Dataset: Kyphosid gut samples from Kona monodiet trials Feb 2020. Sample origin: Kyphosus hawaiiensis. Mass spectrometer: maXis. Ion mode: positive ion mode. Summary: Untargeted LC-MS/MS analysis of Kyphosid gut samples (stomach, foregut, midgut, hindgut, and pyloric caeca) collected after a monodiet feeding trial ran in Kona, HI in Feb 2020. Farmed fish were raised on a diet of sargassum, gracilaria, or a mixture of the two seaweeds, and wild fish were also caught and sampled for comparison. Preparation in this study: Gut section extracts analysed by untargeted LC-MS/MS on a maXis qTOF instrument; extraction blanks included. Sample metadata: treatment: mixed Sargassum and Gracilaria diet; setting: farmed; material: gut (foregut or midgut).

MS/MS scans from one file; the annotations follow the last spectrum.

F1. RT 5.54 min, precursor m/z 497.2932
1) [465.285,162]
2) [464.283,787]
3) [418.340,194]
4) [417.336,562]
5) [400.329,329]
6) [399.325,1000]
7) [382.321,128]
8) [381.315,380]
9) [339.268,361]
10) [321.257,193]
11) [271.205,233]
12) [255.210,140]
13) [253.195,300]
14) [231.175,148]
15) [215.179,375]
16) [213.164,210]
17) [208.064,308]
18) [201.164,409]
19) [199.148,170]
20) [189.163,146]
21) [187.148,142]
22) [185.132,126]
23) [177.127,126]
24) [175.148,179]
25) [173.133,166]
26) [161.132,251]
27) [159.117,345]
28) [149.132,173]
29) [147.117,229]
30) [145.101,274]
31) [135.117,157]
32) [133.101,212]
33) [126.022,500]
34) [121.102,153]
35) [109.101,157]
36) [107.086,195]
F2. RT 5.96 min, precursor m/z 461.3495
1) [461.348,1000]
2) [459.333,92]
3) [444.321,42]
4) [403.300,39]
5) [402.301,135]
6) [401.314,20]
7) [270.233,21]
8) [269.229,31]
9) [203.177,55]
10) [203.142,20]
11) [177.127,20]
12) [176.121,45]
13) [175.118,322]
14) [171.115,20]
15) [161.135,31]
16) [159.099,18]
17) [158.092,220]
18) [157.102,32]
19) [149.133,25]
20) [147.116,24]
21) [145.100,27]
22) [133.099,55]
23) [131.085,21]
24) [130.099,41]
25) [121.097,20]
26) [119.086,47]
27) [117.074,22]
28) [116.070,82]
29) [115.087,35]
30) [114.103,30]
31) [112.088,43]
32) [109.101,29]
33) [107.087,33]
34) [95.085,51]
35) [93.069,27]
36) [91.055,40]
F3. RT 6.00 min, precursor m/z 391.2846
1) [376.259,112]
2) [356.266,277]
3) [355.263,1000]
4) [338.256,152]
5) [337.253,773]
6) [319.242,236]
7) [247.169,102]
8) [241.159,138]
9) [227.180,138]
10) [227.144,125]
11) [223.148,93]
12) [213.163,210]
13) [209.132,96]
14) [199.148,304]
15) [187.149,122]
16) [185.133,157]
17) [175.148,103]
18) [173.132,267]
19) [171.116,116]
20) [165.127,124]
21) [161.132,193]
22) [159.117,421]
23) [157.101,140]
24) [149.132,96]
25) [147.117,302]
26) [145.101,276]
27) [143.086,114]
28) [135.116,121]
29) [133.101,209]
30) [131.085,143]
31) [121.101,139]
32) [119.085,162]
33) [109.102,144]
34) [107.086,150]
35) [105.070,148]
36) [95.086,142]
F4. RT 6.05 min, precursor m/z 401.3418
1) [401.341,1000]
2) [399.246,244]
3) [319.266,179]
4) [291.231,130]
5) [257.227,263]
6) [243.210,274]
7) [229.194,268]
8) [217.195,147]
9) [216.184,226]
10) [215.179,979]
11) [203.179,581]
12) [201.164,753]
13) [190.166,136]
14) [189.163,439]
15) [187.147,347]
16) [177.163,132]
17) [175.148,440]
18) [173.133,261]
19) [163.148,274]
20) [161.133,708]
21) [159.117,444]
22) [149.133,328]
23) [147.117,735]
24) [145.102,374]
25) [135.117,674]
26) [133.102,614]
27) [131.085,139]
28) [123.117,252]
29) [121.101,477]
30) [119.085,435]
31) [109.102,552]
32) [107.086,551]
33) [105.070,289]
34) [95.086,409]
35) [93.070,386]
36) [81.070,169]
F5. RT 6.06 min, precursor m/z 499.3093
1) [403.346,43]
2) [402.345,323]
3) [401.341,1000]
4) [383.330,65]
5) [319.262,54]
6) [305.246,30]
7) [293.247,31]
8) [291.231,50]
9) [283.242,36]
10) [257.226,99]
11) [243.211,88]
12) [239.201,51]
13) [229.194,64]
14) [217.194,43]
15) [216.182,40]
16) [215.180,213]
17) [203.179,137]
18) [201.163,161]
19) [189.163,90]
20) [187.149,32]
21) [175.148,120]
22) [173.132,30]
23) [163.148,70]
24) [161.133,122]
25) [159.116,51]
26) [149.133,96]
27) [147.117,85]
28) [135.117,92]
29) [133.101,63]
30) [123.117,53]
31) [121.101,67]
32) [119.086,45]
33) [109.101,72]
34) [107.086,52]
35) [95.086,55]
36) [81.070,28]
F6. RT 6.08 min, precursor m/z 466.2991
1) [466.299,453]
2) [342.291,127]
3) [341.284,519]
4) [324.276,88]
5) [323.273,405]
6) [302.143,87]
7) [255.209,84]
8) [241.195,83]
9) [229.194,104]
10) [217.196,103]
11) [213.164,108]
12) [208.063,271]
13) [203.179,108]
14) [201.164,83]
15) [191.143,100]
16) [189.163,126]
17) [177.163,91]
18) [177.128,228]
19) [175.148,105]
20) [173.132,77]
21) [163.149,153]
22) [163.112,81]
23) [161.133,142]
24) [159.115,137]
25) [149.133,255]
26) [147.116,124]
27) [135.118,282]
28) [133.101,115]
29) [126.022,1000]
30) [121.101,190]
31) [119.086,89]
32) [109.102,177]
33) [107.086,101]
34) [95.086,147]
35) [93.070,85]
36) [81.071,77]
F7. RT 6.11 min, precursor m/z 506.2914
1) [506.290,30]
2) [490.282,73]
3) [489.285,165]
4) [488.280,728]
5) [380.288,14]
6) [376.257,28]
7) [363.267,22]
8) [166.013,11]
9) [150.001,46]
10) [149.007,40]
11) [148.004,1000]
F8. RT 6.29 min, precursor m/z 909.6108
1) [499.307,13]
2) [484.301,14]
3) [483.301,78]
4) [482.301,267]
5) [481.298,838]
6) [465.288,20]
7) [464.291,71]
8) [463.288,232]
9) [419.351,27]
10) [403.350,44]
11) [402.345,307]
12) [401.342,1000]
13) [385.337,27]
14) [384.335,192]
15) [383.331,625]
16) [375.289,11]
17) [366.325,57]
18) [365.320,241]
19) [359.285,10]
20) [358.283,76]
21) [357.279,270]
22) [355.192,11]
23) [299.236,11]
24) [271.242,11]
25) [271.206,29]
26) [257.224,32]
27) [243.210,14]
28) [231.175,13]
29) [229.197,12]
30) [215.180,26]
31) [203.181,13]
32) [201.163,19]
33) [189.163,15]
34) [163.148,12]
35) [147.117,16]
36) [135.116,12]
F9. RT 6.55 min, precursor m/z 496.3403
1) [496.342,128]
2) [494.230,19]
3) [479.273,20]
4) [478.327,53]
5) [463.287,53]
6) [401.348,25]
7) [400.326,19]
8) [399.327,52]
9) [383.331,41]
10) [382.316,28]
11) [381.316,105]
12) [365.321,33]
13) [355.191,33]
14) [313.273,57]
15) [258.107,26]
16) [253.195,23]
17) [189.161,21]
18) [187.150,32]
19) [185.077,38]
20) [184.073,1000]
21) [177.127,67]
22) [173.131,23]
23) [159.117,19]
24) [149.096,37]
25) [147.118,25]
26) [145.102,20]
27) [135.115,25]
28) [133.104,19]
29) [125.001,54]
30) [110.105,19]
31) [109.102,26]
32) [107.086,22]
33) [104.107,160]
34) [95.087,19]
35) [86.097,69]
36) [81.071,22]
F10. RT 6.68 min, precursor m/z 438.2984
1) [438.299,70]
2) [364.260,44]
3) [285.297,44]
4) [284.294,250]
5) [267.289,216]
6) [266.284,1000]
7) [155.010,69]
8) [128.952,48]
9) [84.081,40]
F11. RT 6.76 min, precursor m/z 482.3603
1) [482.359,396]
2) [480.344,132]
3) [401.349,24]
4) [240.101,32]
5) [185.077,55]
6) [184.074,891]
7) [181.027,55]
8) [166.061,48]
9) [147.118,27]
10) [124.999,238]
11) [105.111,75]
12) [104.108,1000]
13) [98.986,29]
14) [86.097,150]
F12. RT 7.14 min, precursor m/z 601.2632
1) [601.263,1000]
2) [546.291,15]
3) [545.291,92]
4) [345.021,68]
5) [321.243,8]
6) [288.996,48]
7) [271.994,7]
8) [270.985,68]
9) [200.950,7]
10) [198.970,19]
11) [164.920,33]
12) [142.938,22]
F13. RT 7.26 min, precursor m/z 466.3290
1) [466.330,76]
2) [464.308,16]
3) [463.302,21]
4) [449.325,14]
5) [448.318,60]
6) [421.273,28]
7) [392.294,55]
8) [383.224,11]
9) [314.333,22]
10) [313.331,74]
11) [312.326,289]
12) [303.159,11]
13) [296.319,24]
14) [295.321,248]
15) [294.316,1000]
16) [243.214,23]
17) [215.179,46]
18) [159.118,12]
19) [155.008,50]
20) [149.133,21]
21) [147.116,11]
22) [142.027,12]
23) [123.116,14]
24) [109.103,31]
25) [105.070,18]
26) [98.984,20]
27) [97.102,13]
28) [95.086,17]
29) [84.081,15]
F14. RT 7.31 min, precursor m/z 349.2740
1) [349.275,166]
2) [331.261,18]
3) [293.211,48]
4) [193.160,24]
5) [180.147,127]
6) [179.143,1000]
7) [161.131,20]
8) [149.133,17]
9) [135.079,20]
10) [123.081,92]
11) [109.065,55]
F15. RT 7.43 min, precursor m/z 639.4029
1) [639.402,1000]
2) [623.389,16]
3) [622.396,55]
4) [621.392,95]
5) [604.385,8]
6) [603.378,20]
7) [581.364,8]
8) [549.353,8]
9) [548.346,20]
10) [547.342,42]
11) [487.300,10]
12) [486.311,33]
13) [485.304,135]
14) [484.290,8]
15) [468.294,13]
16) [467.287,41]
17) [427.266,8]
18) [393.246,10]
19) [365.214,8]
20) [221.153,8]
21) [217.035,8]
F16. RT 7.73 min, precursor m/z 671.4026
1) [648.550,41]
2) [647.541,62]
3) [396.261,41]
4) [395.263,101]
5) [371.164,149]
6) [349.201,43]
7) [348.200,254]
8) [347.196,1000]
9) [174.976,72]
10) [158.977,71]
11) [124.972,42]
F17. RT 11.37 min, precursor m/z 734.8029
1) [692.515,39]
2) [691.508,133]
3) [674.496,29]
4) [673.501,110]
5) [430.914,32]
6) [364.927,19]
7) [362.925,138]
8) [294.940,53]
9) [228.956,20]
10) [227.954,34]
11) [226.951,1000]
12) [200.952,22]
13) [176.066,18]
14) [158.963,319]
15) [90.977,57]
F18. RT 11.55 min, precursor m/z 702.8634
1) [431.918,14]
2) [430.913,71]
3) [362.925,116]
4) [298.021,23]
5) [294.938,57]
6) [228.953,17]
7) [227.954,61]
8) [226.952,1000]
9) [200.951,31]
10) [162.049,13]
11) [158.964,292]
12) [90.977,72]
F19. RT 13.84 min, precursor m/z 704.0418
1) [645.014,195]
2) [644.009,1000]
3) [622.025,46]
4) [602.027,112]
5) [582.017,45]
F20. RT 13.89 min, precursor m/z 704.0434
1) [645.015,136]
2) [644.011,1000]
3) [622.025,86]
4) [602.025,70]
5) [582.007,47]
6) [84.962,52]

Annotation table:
F1 (497.2932): [M+H-2H2O]+ of C27H48O8S: 5b-Cyprinol sulfate, CC(CCCC(CO)COS(=O)(=O)O)C1CCC2C3C(O)CC4CC(O)CCC4(C)C3CC(O)C12C, or an isomer much like it. Likely class: Steroids and steroid derivatives.
Structure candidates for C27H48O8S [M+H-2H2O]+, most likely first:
  5b-Cyprinol sulfate, CC(CCCC(CO)COS(=O)(=O)O)C1CCC2C3C(O)CC4CC(O)CCC4(C)C3CC(O)C12C: 28%
  other: 72%
Annotated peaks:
  107.086 = C8H11+
  109.101 = C8H13+
  121.102 = C9H13+
  133.101 = C10H13+
  135.117 = C10H15+
  145.101 = C11H13+
  147.117 = C11H15+
  149.132 = C11H17+
  159.117 = C12H15+
  161.132 = C12H17+
  173.133 = C13H17+
  175.148 = C13H19+
  177.127 = C12H17O+
  185.132 = C14H17+
  187.148 = C14H19+
  189.163 = C14H21+
  199.148 = C15H19+
  201.164 = C15H21+
  213.164 = C16H21+
  215.179 = C16H23+
  231.175 = C16H23O+
  253.195 = C19H25+
  255.210 = C19H27+
  271.205 = C19H27O+
  321.257 = C24H33+
  339.268 = C24H35O+
  399.325 = C27H43O2+
  417.336 = C27H45O3+
F2 (461.3495): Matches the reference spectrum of FA 20:4 amide of arginine: C26H44N4O3, ion [M+H]+. Compound class: N-acyl amide.
Annotated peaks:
  91.055 = C7H7+
  95.085 = C7H11+
  109.101 = C8H13+
  114.103 = C5H12N3+
  115.087 = C5H11N2O+
  116.070 = C5H10NO2+
  119.086 = C9H11+
  121.097 = C4H13N2O2+
  131.085 = C10H11+
  145.100 = C11H13+
  147.116 = C11H15+
  157.102 = C12H13+
  158.092 = C6H12N3O2+
  402.301 = C25H40NO3+
  444.321 = C26H42N3O3+
  461.348 = precursor
F3 (391.2846): Ion C24H39O4+, likely [M+H]+ of C24H38O4; structure open. Likely class: Steroids and steroid derivatives.
Structure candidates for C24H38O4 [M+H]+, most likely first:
  3beta,6beta-Dihydroxychol-4-en-24-oic Acid, CC(CCC(=O)O)C1CCC2C3CC(O)C4=CC(O)CCC4(C)C3CCC12C: 6%
  3beta,7beta-Dihydroxychol-5-en-24-oic Acid, CC(CCC(=O)O)C1CCC2C3C(O)C=C4CC(O)CCC4(C)C3CCC12C: 6%
  other: 88%
Annotated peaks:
  95.086 = C7H11+
  105.070 = C8H9+
  107.086 = C8H11+
  109.102 = C8H13+
  119.085 = C9H11+
  121.101 = C9H13+
  131.085 = C10H11+
  133.101 = C10H13+
  135.116 = C10H15+
  143.086 = C11H11+
  145.101 = C11H13+
  147.117 = C11H15+
  149.132 = C11H17+
  157.101 = C12H13+
  159.117 = C12H15+
  161.132 = C12H17+
  165.127 = C11H17O+
  171.116 = C13H15+
  173.132 = C13H17+
  175.148 = C13H19+
  185.133 = C14H17+
  187.149 = C14H19+
  199.148 = C15H19+
  209.132 = C16H17+
  213.163 = C16H21+
  227.180 = C17H23+
  247.169 = C16H23O2+
  319.242 = C24H31+
  337.253 = C24H33O+
  355.263 = C24H35O2+
F4 (401.3418): The ion is C27H45O2+. Likely class: Steroids and steroid derivatives.
Annotated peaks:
  81.070 = C6H9+
  93.070 = C7H9+
  95.086 = C7H11+
  105.070 = C8H9+
  107.086 = C8H11+
  109.102 = C8H13+
  119.085 = C9H11+
  121.101 = C9H13+
  123.117 = C9H15+
  131.085 = C10H11+
  133.102 = C10H13+
  135.117 = C10H15+
  145.102 = C11H13+
  147.117 = C11H15+
  149.133 = C11H17+
  159.117 = C12H15+
  161.133 = C12H17+
  163.148 = C12H19+
  173.133 = C13H17+
  175.148 = C13H19+
  177.163 = C13H21+
  187.147 = C14H19+
  189.163 = C14H21+
  201.164 = C15H21+
  203.179 = C15H23+
  215.179 = C16H23+
  217.195 = C16H25+
  229.194 = C17H25+
  243.210 = C18H27+
  257.227 = C19H29+
  291.231 = C19H31O2+
  401.341 = precursor
F5 (499.3093): The ion is C27H47O6S+. Likely class: Steroids and steroid derivatives.
Annotated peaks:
  95.086 = C7H11+
  107.086 = C8H11+
  109.101 = C8H13+
  119.086 = C9H11+
  121.101 = C9H13+
  123.117 = C9H15+
  133.101 = C10H13+
  135.117 = C10H15+
  147.117 = C11H15+
  149.133 = C11H17+
  161.133 = C12H17+
  163.148 = C12H19+
  175.148 = C13H19+
  189.163 = C14H21+
  201.163 = C15H21+
  203.179 = C15H23+
  215.180 = C16H23+
  229.194 = C17H25+
  239.201 = C15H27O2+
  243.211 = C18H27+
  257.226 = C19H29+
  319.262 = C21H35O2+
  401.341 = C27H45O2+
F6 (466.2991): The ion is C26H44NO4S+. Likely class: Steroids and steroid derivatives.
Annotated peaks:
  93.070 = C7H9+
  95.086 = C7H11+
  107.086 = C8H11+
  119.086 = C9H11+
  121.101 = C9H13+
  126.022 = C2H8NO3S+
  133.101 = C10H13+
  147.116 = C11H15+
  149.133 = C11H17+
  161.133 = C12H17+
  163.112 = C11H15O+
  163.149 = C12H19+
  173.132 = C13H17+
  175.148 = C13H19+
  177.128 = C12H17O+
  177.163 = C13H21+
  189.163 = C14H21+
  191.143 = C13H19O+
  201.164 = C15H21+
  203.179 = C15H23+
  208.063 = C7H14NO4S+
  213.164 = C16H21+
  217.196 = C16H25+
  241.195 = C18H25+
  302.143 = C14H24NO4S+
  323.273 = C24H35+
  341.284 = C24H37O+
  342.291 = C24H38O+•
  466.299 = precursor
F7 (506.2914): Ion C26H45NNaO5S+, likely [M+Na]+ of C26H45NO5S; structure open. Likely class: Steroids and steroid derivatives.
Structure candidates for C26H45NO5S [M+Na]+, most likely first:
  CC(CCC(=O)NCCS(=O)(=O)O)C1CCC2C3C(O)CC4CCCCC4(C)C3CCC12C: 8%
  CC(CCC(=O)NCCS(=O)(=O)O)C1CCC2C3CCC4CC(O)CCC4(C)C3CC(C)C12: 4%
  other: 88%
Annotated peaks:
  148.004 = C2H7NNaO3S+
  150.001 = C7H4NOS+
  488.280 = C26H43NNaO4S+
  506.290 = precursor
F8 (909.6108): No confident match or formula.
F9 (496.3403): lysophosphatidylcholine; LPC 16:0; C24H50NO7P; [M+H]+. The spectrum gives chain length, not branching or attachment site.
Annotated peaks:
  86.097 = C5H12N+
  104.107 = C5H14NO+
  125.001 = C2H6O4P+
  177.127 = C12H17O+
  184.073 = C5H15NO4P+
  496.342 = precursor
F10 (438.2984): Level 3: C21H44NO6P | [M+H]+ | LPE O-16:1 or isomer. The chain is known only by its carbons and double bonds. Compound class: ether lysophosphatidylethanolamine.
Annotated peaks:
  84.081 = C5H10N+
  155.010 = C3H8O5P+
  266.284 = C18H36N+
  284.294 = C18H38NO+
  438.299 = precursor
F11 (482.3603): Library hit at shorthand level: LPC O-16:0 | C24H52NO6P | [M+H]+. (ether lysophosphatidylcholine).
Annotated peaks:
  86.097 = C5H12N+
  104.108 = C5H14NO+
  124.999 = C2H6O4P+
  184.074 = C5H15NO4P+
  482.359 = precursor
F12 (601.2632): No annotation.
F13 (466.3290): Ion C23H49NO6P+, likely [M+H]+ of C23H48NO6P; structure open. Likely class: Glycerophospholipids.
Structure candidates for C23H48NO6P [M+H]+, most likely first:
  CCCCCCCCC=CCCCCCCCCNCCOP(=O)(O)OCC(O)CO (in silico): 9%
  other: 91%
Annotated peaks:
  215.179 = C16H23+
  294.316 = C20H40N+
  312.326 = C20H42NO+
  448.318 = C23H47NO5P+
  466.330 = precursor
F14 (349.2740): Ion C22H37O3+, likely [M+H]+ of C22H36O3; structure open.
Structure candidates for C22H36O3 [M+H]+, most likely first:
  12,15-Epoxy-13,14-dimethyleicosa-10,12,14-trienoic acid, CCCCCc1oc(C=CCCCCCCCCC(=O)O)c(C)c1C: 50%
  10-(4-octylfuran-3-yl)dec-8-enoic acid, CCCCCCCCc1cocc1CC=CCCCCCCC(=O)O: 4%
  other: 46%
Annotated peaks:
  109.065 = C7H9O+
  123.081 = C8H11O+
  179.143 = C12H19O+
  293.211 = C18H29O3+
  349.275 = precursor
F15 (639.4029): Ion C40H56NaO5+, likely [M+Na]+ of C40H56O5; structure open. Likely class: Prenol lipids.
Structure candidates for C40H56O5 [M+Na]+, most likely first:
  Fucoxanthinol, CC(C=C=C1C(C)(C)CC(O)CC1(C)O)=CC=CC(C)=CC=CC=C(C)C=CC=C(C)C(=O)CC12OC1(C)CC(O)CC2(C)C: 29%
  Allenicmytiloxanthin, CC(C=C=C1C(C)(C)CC(O)CC1(C)O)=CC=CC(C)=CC=CC=C(C)C=CC=C(C)C(O)=CC(=O)C1(C)CC(O)CC1(C)C: 3%
  other: 68%
Annotated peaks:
  221.153 = C14H21O2+
  486.311 = C31H43NaO3+•
  547.342 = C35H47O5+
  621.392 = C40H54NaO4+
  639.402 = precursor
F16 (671.4026): Not annotated.
F17 (734.8029): Unassigned.
F18 (702.8634): Unknown.
F19 (704.0418): Not annotated.
F20 (704.0434): Best formula C19H21ClF3N3O20 as [M+H]+; not identified further.
Annotated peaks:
  602.025 = C19H15F3NO18+
  644.011 = C18H18ClF3NO19+
